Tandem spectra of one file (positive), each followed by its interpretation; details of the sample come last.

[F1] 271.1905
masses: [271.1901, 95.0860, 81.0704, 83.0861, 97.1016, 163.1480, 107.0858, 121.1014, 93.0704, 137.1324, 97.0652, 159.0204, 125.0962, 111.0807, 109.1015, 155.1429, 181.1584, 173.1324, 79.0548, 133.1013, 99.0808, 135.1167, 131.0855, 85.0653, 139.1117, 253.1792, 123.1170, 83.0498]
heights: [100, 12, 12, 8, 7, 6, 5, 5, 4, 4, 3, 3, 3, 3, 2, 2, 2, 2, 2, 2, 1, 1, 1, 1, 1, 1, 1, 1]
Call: Level 3: related to the [M+H-H2O]+ ion of Brassylic acid, O=C(O)CCCCCCCCCCCC(=O)O, with +C2H4O (+44.0262 Da). (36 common, 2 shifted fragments) Ion formula C15H27O4+. Retention time: 261 s.
Peak assignments: m/z 271.1901 C15H27O4+ precursor; m/z 253.1792 C15H25O3+; m/z 181.1584 C12H21O+; m/z 173.1324 C13H17+; m/z 163.1480 C12H19+; m/z 155.1429 C10H19O+; m/z 139.1117 C9H15O+; m/z 137.1324 C10H17+; m/z 135.1167 C10H15+; m/z 131.0855 C10H11+; m/z 125.0962 C8H13O+; m/z 123.1170 C9H15+; m/z 121.1014 C9H13+; m/z 111.0807 C7H11O+; m/z 109.1015 C8H13+; m/z 107.0858 C8H11+; m/z 99.0808 C6H11O+; m/z 97.1016 C7H13+; m/z 97.0652 C6H9O+; m/z 95.0860 C7H11+; m/z 93.0704 C7H9+; m/z 85.0653 C5H9O+; m/z 83.0861 C6H11+; m/z 83.0498 C5H7O+; m/z 81.0704 C6H9+; m/z 79.0548 C6H7+

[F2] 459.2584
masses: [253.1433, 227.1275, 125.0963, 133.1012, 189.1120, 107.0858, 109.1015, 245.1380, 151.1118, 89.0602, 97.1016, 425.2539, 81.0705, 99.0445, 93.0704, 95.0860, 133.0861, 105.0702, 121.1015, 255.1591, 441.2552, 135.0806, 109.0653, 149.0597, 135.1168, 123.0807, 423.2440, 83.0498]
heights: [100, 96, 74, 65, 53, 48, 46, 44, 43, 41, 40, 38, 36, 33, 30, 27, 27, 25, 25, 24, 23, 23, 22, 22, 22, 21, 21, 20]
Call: Composition C23H39O9+; not identified further. Estimated probability 0.96. Retention time: 266 s.
Peak assignments: m/z 255.1591 C14H23O4+; m/z 253.1433 C14H21O4+; m/z 245.1380 C12H21O5+; m/z 227.1275 C12H19O4+; m/z 189.1120 C9H17O4+; m/z 151.1118 C10H15O+; m/z 149.0597 C9H9O2+; m/z 135.1168 C10H15+; m/z 135.0806 C9H11O+; m/z 125.0963 C8H13O+; m/z 123.0807 C8H11O+; m/z 121.1015 C9H13+; m/z 109.1015 C8H13+; m/z 109.0653 C7H9O+; m/z 107.0858 C8H11+; m/z 105.0702 C8H9+; m/z 99.0445 C5H7O2+; m/z 97.1016 C7H13+; m/z 95.0860 C7H11+; m/z 93.0704 C7H9+; m/z 89.0602 C4H9O2+; m/z 83.0498 C5H7O+; m/z 81.0705 C6H9+

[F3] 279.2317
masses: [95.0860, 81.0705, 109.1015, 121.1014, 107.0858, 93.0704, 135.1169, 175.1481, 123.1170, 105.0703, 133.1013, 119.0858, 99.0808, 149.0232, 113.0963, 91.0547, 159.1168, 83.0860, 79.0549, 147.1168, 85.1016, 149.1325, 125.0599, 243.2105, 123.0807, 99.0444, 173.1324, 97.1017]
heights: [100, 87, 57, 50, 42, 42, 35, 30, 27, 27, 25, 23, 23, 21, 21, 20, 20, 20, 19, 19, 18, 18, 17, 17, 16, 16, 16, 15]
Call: C18H30O2, [M+H]+: FA 18:3 or an isomer (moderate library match). (fatty acid). Retention time: 272 s.
Peak assignments: m/z 243.2105 C18H27+; m/z 149.1325 C11H17+; m/z 147.1168 C11H15+; m/z 135.1169 C10H15+; m/z 123.1170 C9H15+; m/z 123.0807 C8H11O+; m/z 121.1014 C9H13+; m/z 119.0858 C9H11+; m/z 109.1015 C8H13+; m/z 107.0858 C8H11+; m/z 105.0703 C8H9+; m/z 99.0808 C6H11O+; m/z 97.1017 C7H13+; m/z 95.0860 C7H11+; m/z 93.0704 C7H9+; m/z 91.0547 C7H7+; m/z 83.0860 C6H11+; m/z 81.0705 C6H9+; m/z 79.0549 C6H7+

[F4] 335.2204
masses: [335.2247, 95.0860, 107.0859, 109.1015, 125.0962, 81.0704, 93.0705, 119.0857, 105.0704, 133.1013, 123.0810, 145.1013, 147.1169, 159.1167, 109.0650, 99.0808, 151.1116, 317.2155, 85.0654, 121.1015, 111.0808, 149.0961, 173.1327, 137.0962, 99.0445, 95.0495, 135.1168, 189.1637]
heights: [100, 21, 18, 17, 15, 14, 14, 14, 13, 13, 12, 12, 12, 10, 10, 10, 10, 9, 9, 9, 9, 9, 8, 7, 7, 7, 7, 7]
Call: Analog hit: FA 18:3;O2 | [M+H-H2O]+ | delta +42.0106 | +C2H2O. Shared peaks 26, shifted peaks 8. Ion formula C20H31O4+. The scaffold is a hypothesis. Retention time: 273 s.
Peak assignments: m/z 335.2247 C20H31O4+ precursor; m/z 159.1167 C12H15+; m/z 151.1116 C10H15O+; m/z 149.0961 C10H13O+; m/z 147.1169 C11H15+; m/z 145.1013 C11H13+; m/z 137.0962 C9H13O+; m/z 135.1168 C10H15+; m/z 125.0962 C8H13O+; m/z 123.0810 C8H11O+; m/z 121.1015 C9H13+; m/z 119.0857 C9H11+; m/z 111.0808 C7H11O+; m/z 109.1015 C8H13+; m/z 109.0650 C7H9O+; m/z 107.0859 C8H11+; m/z 105.0704 C8H9+; m/z 99.0445 C5H7O2+; m/z 95.0860 C7H11+; m/z 95.0495 C6H7O+; m/z 93.0705 C7H9+; m/z 85.0654 C5H9O+; m/z 81.0704 C6H9+

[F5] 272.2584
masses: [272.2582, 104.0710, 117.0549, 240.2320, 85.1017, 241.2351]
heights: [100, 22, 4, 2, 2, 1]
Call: Composition C16H34NO2+; not identified further. Estimated probability 1.00. Retention time: 274 s.
Peak assignments: m/z 272.2582 C16H34NO2+ precursor; m/z 240.2320 C15H30NO+; m/z 85.1017 C6H13+

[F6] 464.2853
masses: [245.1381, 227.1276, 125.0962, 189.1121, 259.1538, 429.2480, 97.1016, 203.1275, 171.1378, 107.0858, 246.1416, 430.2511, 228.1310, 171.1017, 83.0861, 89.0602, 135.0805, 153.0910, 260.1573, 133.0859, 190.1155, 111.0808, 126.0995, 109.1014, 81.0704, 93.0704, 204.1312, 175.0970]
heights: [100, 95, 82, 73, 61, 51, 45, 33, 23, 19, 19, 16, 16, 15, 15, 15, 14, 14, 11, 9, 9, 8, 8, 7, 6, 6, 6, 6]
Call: C22H42NO9+; most likely C22H38O9 as [M+NH4]+. No structure assigned. Estimated probability 0.98. Retention time: 277 s.
Possible structures for C22H38O9 [M+NH4]+ (probability): COC(=O)CCCCCCCC(=O)OCC(O)COC(=O)CCCCCCCC(=O)O (in silico), p=0.05; COC(=O)CCCCCCCC(=O)OC(CO)COC(=O)CCCCCCCC(=O)O (in silico), p=0.04; COC(=O)CCCCCCCC(=O)OCC(CO)OC(=O)CCCCCCCC(=O)O (in silico), p=0.04; not listed, p=0.87
Peak assignments: m/z 429.2480 C22H37O8+; m/z 259.1538 C13H23O5+; m/z 245.1381 C12H21O5+; m/z 227.1276 C12H19O4+; m/z 203.1275 C10H19O4+; m/z 189.1121 C9H17O4+; m/z 175.0970 C8H15O4+; m/z 171.1378 C10H19O2+; m/z 171.1017 C9H15O3+; m/z 153.0910 C9H13O2+; m/z 135.0805 C9H11O+; m/z 125.0962 C8H13O+; m/z 111.0808 C7H11O+; m/z 109.1014 C8H13+; m/z 107.0858 C8H11+; m/z 97.1016 C7H13+; m/z 93.0704 C7H9+; m/z 89.0602 C4H9O2+; m/z 83.0861 C6H11+; m/z 81.0704 C6H9+

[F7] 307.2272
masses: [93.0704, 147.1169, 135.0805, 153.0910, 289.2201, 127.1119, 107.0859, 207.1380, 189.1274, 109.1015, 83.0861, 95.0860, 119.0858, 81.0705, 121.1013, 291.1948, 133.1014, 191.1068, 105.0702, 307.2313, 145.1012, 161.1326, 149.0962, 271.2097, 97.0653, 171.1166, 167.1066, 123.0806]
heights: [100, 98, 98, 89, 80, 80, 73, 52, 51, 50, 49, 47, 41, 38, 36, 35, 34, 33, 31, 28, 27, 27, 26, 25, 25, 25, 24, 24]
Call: C19H31O3+; most likely C19H30O3 as [M+H]+. No structure assigned. Estimated probability 0.80. Retention time: 279 s.
Peak assignments: m/z 291.1948 C18H27O3+; m/z 207.1380 C13H19O2+; m/z 191.1068 C12H15O2+; m/z 189.1274 C13H17O+; m/z 167.1066 C10H15O2+; m/z 161.1326 C12H17+; m/z 153.0910 C9H13O2+; m/z 149.0962 C10H13O+; m/z 147.1169 C11H15+; m/z 145.1012 C11H13+; m/z 135.0805 C9H11O+; m/z 127.1119 C8H15O+; m/z 123.0806 C8H11O+; m/z 121.1013 C9H13+; m/z 119.0858 C9H11+; m/z 109.1015 C8H13+; m/z 107.0859 C8H11+; m/z 105.0702 C8H9+; m/z 97.0653 C6H9O+; m/z 95.0860 C7H11+; m/z 93.0704 C7H9+; m/z 83.0861 C6H11+; m/z 81.0705 C6H9+

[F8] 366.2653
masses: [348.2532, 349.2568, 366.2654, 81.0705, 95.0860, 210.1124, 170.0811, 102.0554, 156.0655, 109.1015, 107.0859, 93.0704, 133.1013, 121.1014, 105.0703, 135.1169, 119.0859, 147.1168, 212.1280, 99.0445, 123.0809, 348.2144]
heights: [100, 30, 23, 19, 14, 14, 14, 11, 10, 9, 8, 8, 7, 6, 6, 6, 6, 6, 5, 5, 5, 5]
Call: Best formula C21H35NO4 as [M+H]+; not identified further. Retention time: 280 s.
Peak assignments: m/z 366.2654 C21H36NO4+ precursor; m/z 348.2532 C21H34NO3+; m/z 212.1280 C11H18NO3+; m/z 210.1124 C11H16NO3+; m/z 170.0811 C8H12NO3+; m/z 156.0655 C7H10NO3+; m/z 147.1168 C11H15+; m/z 135.1169 C10H15+; m/z 123.0809 C8H11O+; m/z 121.1014 C9H13+; m/z 119.0859 C9H11+; m/z 109.1015 C8H13+; m/z 107.0859 C8H11+; m/z 105.0703 C8H9+; m/z 102.0554 C4H8NO2+; m/z 99.0445 C5H7O2+; m/z 95.0860 C7H11+; m/z 93.0704 C7H9+; m/z 81.0705 C6H9+

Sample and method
Species named by the depositors: Homo sapiens
MS platform: Q Exactive
Preparation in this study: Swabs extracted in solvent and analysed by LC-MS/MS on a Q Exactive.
Area: driver
Material: car surface swab
Project: MS Group 3 through 3
